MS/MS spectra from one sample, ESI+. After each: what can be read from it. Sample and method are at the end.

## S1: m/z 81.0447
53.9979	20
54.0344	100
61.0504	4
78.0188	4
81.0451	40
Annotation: The ion is C4H5N2+. Retention 6.8 min. Energy setting: 53.
Peak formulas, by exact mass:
81.0451 = C4H5N2+ precursor
54.0344 = C3H4N+ (loss of HCN)
Structure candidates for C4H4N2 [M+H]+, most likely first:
Pyrimidine, c1cncnc1 (0.08)
Pyrazine, c1cnccn1 (0.08)
not listed (0.84)

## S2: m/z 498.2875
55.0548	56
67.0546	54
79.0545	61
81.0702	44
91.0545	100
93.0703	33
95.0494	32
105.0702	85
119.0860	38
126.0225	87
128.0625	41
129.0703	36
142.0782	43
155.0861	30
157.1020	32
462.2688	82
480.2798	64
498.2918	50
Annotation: The ion is C26H44NO6S+. Likely class: Steroids and steroid derivatives. Retention 6.9 min. Energy setting: 53.
Peak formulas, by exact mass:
498.2918 = C26H44NO6S+ precursor
480.2798 = C26H42NO5S+ (loss of H2O)
462.2688 = C26H40NO4S+ (loss of 2 H2O)
157.1020 = C12H13+
155.0861 = C12H11+
142.0782 = C11H10+•
129.0703 = C10H9+
128.0625 = C10H8+•
126.0225 = C2H8NO3S+
119.0860 = C9H11+
105.0702 = C8H9+
95.0494 = C6H7O+
93.0703 = C7H9+
91.0545 = C7H7+
81.0702 = C6H9+
79.0545 = C6H7+
67.0546 = C5H7+
55.0548 = C4H7+

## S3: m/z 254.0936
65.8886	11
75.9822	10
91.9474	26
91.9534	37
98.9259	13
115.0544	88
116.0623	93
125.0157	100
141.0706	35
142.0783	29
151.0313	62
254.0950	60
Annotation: The ion is C13H17ClNO2+. Retention 7.0 min. Energy setting: 53.
Peak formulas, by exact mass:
254.0950 = C13H17ClNO2+ precursor
151.0313 = C9H8Cl+
142.0783 = C11H10+•
141.0706 = C11H9+
125.0157 = C7H6Cl+
116.0623 = C9H8+•
115.0544 = C9H7+

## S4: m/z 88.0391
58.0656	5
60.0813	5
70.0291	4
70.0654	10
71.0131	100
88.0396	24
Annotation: The ion is C3H6NO2+. Retention 6.3 min. Energy setting: 53.
Peak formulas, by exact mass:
88.0396 = C3H6NO2+ precursor
71.0131 = C3H3O2+ (loss of NH3)

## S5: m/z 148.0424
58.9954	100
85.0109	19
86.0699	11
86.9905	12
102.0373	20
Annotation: The ion is C5H10NO2S+. Likely class: Carboxylic acids and derivatives. Retention 6.3 min. Energy setting: 53.
Peak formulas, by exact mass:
102.0373 = C4H8NS+ (loss of CH2O2)
86.9905 = C3H3OS+ (loss of C2H7NO)
85.0109 = C4H5S+ (loss of CH5NO2)
58.9954 = C2H3S+ (loss of C3H7NO2)

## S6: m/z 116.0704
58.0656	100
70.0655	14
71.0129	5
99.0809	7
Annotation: C5H10NO2+; most likely C5H9NO2 as [M+H]+. No structure assigned. Retention 7.4 min. Energy setting: 53.
Peak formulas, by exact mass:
71.0129 = C3H3O2+ (loss of C2H7N)
70.0655 = C4H8N+ (loss of CH2O2)
58.0656 = C3H8N+ (loss of C2H2O2)

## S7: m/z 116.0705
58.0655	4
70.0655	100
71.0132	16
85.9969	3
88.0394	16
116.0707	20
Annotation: C5H10NO2+; most likely C5H9NO2 as [M+H]+. No structure assigned. Retention 6.7 min. Energy setting: 53.
Peak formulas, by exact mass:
116.0707 = C5H10NO2+ precursor
88.0394 = C3H6NO2+ (loss of C2H4)
71.0132 = C3H3O2+ (loss of C2H7N)
70.0655 = C4H8N+ (loss of CH2O2)
Structure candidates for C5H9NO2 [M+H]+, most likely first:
Proline, O=C(O)C1CCCN1 (0.41)
not listed (0.59)

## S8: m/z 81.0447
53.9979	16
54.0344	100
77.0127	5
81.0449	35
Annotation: The ion is C4H5N2+. Retention 6.1 min. Energy setting: 53.
Peak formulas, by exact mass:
81.0449 = C4H5N2+ precursor
54.0344 = C3H4N+ (loss of HCN)
Structure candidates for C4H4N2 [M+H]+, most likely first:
Pyrimidine, c1cncnc1 (0.08)
Pyrazine, c1cnccn1 (0.08)
not listed (0.84)

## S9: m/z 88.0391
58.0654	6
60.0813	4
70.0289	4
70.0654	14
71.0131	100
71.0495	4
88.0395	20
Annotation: The ion is C3H6NO2+. Retention 6.8 min. Energy setting: 53.
Peak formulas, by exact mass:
88.0395 = C3H6NO2+ precursor
71.0131 = C3H3O2+ (loss of NH3)
70.0289 = C3H4NO+ (loss of H2O)

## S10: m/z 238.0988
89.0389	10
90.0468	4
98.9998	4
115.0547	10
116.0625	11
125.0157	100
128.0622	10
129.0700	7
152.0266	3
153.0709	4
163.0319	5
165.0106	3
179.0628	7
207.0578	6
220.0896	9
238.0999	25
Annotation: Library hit: Ketamine; C13H16ClNO; [M+H]+; CNC1(c2ccccc2Cl)CCCCC1=O. (Benzene and substituted derivatives). Retention 6.7 min. Energy setting: 53.
Peak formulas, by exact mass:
238.0999 = C13H17ClNO+ precursor
165.0106 = C9H6ClO+ (loss of C4H11N)
163.0319 = C10H8Cl+ (loss of C3H9NO)
152.0266 = C8H7ClN+ (loss of C5H10O)
129.0700 = C10H9+
125.0157 = C7H6Cl+ chlorobenzyl
116.0625 = C9H8+•
115.0547 = C9H7+
98.9998 = C5H4Cl+
89.0389 = C7H5+

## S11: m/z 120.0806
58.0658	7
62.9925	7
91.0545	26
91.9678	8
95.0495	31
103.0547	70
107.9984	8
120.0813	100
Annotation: The ion is C8H10N+. Possibly formed in the source. Retention 7.2 min. Energy setting: 53.
Peak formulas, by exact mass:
120.0813 = C8H10N+ precursor
103.0547 = C8H7+ (loss of NH3)
91.0545 = C7H7+ (loss of CH3N)

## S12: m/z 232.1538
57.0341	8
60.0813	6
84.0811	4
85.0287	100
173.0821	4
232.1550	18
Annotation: The ion is C11H22NO4+. Likely class: Fatty Acyls. Retention 7.4 min. Energy setting: 53.
Peak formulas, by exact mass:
232.1550 = C11H22NO4+ precursor
173.0821 = C8H13O4+ (loss of C3H9N)
85.0287 = C4H5O2+
84.0811 = C5H10N+
60.0813 = C3H10N+
57.0341 = C3H5O+

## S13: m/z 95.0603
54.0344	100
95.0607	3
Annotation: The ion is C5H7N2+. Retention 6.6 min. Energy setting: 53.
Peak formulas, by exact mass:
95.0607 = C5H7N2+ precursor
54.0344 = C3H4N+ (loss of C2H3N)

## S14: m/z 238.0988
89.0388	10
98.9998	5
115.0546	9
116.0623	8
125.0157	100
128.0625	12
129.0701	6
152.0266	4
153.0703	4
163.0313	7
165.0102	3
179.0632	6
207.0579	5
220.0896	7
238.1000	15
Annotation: [M+H]+ of Ketamine (C13H16ClNO); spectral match. CNC1(c2ccccc2Cl)CCCCC1=O. Retention 7.1 min. Energy setting: 53.
Peak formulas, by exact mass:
238.1000 = C13H17ClNO+ precursor
165.0102 = C9H6ClO+ (loss of C4H11N)
163.0313 = C10H8Cl+ (loss of C3H9NO)
152.0266 = C8H7ClN+ (loss of C5H10O)
129.0701 = C10H9+
128.0625 = C10H8+•
125.0157 = C7H6Cl+ chlorobenzyl
115.0546 = C9H7+
98.9998 = C5H4Cl+
89.0388 = C7H5+

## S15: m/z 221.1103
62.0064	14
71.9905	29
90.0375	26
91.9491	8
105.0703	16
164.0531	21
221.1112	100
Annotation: [M+H]+ of C12H16N2S: Xylazine, Cc1cccc(C)c1NC1=NCCCS1, or an isomer much like it. Likely class: Benzene and substituted derivatives. Retention 6.8 min. Energy setting: 53.
Peak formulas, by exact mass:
221.1112 = C12H17N2S+ precursor
164.0531 = C9H10NS+ (loss of C3H7N)
105.0703 = C8H9+
90.0375 = C3H8NS+
71.9905 = C2H2NS+
62.0064 = CH4NS+
Structure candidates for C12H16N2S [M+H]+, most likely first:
Xylazine, Cc1cccc(C)c1NC1=NCCCS1 (0.48)
not listed (0.52)

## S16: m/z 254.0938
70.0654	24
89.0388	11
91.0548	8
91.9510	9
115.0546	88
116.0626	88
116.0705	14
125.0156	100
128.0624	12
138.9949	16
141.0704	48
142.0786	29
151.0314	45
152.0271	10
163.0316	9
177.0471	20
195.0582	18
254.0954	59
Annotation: C13H17ClNO2+; most likely C13H16ClNO2 as [M+H]+. No structure assigned. Retention 6.6 min. Energy setting: 53.
Peak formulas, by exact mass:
254.0954 = C13H17ClNO2+ precursor
195.0582 = C11H12ClO+ (loss of C2H5NO)
177.0471 = C11H10Cl+ (loss of C2H7NO2)
163.0316 = C10H8Cl+ (loss of C3H9NO2)
152.0271 = C8H7ClN+
151.0314 = C9H8Cl+
142.0786 = C11H10+•
141.0704 = C11H9+
138.9949 = C7H4ClO+
128.0624 = C10H8+•
125.0156 = C7H6Cl+
116.0705 = C5H10NO2+
116.0626 = C9H8+•
115.0546 = C9H7+
91.0548 = C7H7+
89.0388 = C7H5+
70.0654 = C4H8N+
Structure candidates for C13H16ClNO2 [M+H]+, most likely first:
Cyclohexanone, 2-(2-chlorophenyl)-6-hydroxy-2-(methylamino), CNC1(c2ccccc2Cl)CCCC(O)C1=O (0.48)
CNC1(c2ccccc2Cl)CCC(O)CC1=O (0.06)
not listed (0.46)

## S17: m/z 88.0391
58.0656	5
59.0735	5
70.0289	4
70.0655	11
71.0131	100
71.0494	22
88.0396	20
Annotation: The ion is C3H6NO2+. Possibly formed in the source. Retention 7.4 min. Energy setting: 53.
Peak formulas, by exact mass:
88.0396 = C3H6NO2+ precursor
71.0131 = C3H3O2+ (loss of NH3)

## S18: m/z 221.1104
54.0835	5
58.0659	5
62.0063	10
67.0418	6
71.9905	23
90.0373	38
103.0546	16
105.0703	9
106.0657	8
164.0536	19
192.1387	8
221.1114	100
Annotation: Level 3: C12H16N2S | [M+H]+ | Xylazine or isomer | Cc1cccc(C)c1NC1=NCCCS1. Compound class: Benzenoids / Benzene and substituted derivatives. Retention 6.0 min. Energy setting: 53.
Peak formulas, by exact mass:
221.1114 = C12H17N2S+ precursor
164.0536 = C9H10NS+ (loss of C3H7N)
106.0657 = C7H8N+
105.0703 = C8H9+
103.0546 = C8H7+
90.0373 = C3H8NS+
71.9905 = C2H2NS+
62.0063 = CH4NS+
58.0659 = C3H8N+

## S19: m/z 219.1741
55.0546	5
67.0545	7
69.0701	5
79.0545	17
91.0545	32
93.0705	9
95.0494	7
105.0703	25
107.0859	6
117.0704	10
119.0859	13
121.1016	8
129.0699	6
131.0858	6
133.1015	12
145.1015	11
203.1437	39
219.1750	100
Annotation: The ion is C15H23O+. Retention 6.7 min. Energy setting: 53.
Peak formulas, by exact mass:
219.1750 = C15H23O+ precursor
203.1437 = C14H19O+ (loss of CH4)
145.1015 = C11H13+ (loss of C4H10O)
133.1015 = C10H13+ (loss of C5H10O)
131.0858 = C10H11+ (loss of C5H12O)
121.1016 = C9H13+ (loss of C6H10O)
119.0859 = C9H11+
117.0704 = C9H9+
107.0859 = C8H11+
105.0703 = C8H9+
95.0494 = C6H7O+
93.0705 = C7H9+
91.0545 = C7H7+
79.0545 = C6H7+
69.0701 = C5H9+
67.0545 = C5H7+
55.0546 = C4H7+

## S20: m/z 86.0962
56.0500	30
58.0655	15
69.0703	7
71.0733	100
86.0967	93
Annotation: The ion is C5H12N+. Likely class: Organonitrogen compounds. Retention 7.1 min. Energy setting: 53.
Peak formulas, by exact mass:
86.0967 = C5H12N+ precursor
69.0703 = C5H9+ (loss of NH3)
58.0655 = C3H8N+ (loss of C2H4)
56.0500 = C3H6N+ (loss of C2H6)

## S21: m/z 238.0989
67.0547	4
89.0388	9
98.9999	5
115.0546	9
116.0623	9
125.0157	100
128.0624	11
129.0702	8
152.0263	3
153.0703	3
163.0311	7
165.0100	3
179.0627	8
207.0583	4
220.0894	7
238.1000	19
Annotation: [M+H]+, C13H16ClNO, CNC1(c2ccccc2Cl)CCCCC1=O, Ketamine [level 2] No standard was run, so an isomer is possible. Class: Benzenoids / Benzene and substituted derivatives. Retention 6.3 min. Energy setting: 53.
Peak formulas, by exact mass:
238.1000 = C13H17ClNO+ precursor
165.0100 = C9H6ClO+ (loss of C4H11N)
163.0311 = C10H8Cl+ (loss of C3H9NO)
152.0263 = C8H7ClN+ (loss of C5H10O)
129.0702 = C10H9+
128.0624 = C10H8+•
125.0157 = C7H6Cl+ chlorobenzyl
115.0546 = C9H7+
98.9999 = C5H4Cl+
89.0388 = C7H5+
67.0547 = C5H7+

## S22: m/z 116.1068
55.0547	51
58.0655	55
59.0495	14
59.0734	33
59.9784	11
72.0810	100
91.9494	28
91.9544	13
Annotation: The ion is C6H14NO+. Retention 6.3 min. Energy setting: 53.
Peak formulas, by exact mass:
72.0810 = C4H10N+ (loss of C2H4O)
59.0495 = C3H7O+ (loss of C3H7N)
58.0655 = C3H8N+ (loss of C3H6O)
55.0547 = C4H7+ (loss of C2H7NO)

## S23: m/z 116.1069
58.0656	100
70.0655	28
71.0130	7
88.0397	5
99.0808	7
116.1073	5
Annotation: The ion is C6H14NO+. Retention 7.2 min. Energy setting: 53.
Peak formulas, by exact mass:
116.1073 = C6H14NO+ precursor
99.0808 = C6H11O+ (loss of NH3)
70.0655 = C4H8N+ (loss of C2H6O)
58.0656 = C3H8N+ (loss of C3H6O)

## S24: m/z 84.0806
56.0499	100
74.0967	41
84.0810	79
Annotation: The ion is C5H10N+. Retention 7.2 min. Energy setting: 53.
Peak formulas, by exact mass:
84.0810 = C5H10N+ precursor
56.0499 = C3H6N+ (loss of C2H4)
Structure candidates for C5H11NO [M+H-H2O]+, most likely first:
N-Butylformamide, CCCCNC=O (0.17)
Diethylformamide, CCN(C=O)CC (0.03)
not listed (0.80)

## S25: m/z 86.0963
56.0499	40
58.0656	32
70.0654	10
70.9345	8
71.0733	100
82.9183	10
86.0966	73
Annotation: The ion is C5H12N+. Retention 6.1 min. Energy setting: 53.
Peak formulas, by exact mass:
86.0966 = C5H12N+ precursor
70.0654 = C4H8N+ (loss of CH4)
58.0656 = C3H8N+ (loss of C2H4)
56.0499 = C3H6N+ (loss of C2H6)

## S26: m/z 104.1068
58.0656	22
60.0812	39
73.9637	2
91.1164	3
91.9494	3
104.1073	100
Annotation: The ion is C5H14NO+. Likely class: Organonitrogen compounds. Retention 6.1 min. Energy setting: 53.
Peak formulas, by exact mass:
104.1073 = C5H14NO+ precursor
60.0812 = C3H10N+ (loss of C2H4O)
58.0656 = C3H8N+ (loss of C2H6O)

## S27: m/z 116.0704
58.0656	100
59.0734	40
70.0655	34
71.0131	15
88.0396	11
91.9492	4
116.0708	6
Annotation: C5H10NO2+; most likely C5H9NO2 as [M+H]+. No structure assigned. Retention 6.4 min. Energy setting: 53.
Peak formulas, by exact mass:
116.0708 = C5H10NO2+ precursor
88.0396 = C3H6NO2+ (loss of C2H4)
71.0131 = C3H3O2+ (loss of C2H7N)
70.0655 = C4H8N+ (loss of CH2O2)
58.0656 = C3H8N+ (loss of C2H2O2)

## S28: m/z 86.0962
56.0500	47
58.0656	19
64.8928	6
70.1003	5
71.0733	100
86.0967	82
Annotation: The ion is C5H12N+. Likely class: Organonitrogen compounds. Possibly formed in the source. Retention 6.5 min. Energy setting: 53.
Peak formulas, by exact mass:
86.0967 = C5H12N+ precursor
58.0656 = C3H8N+ (loss of C2H4)
56.0500 = C3H6N+ (loss of C2H6)

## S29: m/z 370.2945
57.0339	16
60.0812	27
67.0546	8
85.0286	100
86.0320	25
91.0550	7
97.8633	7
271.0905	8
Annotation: The ion is C21H40NO4+. Likely class: Fatty Acyls. Retention 6.0 min. Energy setting: 53.
Peak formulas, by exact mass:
91.0550 = C7H7+
85.0286 = C4H5O2+
67.0546 = C5H7+
60.0812 = C3H10N+
57.0339 = C3H5O+

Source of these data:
Sample origin: Rattus norvegicus
MS platform: Thermo Q Exactive Orbitrap
Dose: 15 mg/kg/day
Health: control (group housed)
Treatment: fluoxetine
Time: 3 weeks treatment
Material: serum
Sample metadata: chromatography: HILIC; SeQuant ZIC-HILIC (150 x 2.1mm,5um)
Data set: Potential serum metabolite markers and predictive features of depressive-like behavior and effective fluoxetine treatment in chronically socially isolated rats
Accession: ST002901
